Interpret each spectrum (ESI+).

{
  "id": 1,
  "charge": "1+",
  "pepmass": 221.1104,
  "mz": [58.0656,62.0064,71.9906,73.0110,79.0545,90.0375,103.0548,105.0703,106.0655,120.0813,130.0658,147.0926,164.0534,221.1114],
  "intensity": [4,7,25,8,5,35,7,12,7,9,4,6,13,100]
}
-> [M+H]+ of Xylazine (C12H16N2S); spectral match. Cc1cccc(C)c1NC1=NCCCS1. RT = 5.1 min Energy setting: 53.

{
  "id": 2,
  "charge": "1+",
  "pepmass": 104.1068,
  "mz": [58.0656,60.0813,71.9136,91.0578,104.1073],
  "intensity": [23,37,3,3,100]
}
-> Composition C5H14NO+; not identified further. RT = 5.1 min Energy setting: 53.

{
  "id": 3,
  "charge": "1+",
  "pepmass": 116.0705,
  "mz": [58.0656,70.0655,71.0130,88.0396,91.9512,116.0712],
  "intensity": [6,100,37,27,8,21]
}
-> C5H10NO2+; most likely C5H9NO2 as [M+H]+. No structure assigned. RT = 5.2 min Energy setting: 53.
Ranked candidates for C5H9NO2 [M+H]+: Proline, O=C(O)C1CCCN1: 41%; something else: 59%

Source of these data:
Source: Rattus norvegicus
MS platform: Thermo Q Exactive Orbitrap
Study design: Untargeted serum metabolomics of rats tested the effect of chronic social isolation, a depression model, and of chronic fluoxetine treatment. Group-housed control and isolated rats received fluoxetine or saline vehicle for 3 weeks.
Treatment: fluoxetine
Dose: 15 mg/kg/day
Time: 3 weeks treatment
Health: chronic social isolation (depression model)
Material: serum
Project: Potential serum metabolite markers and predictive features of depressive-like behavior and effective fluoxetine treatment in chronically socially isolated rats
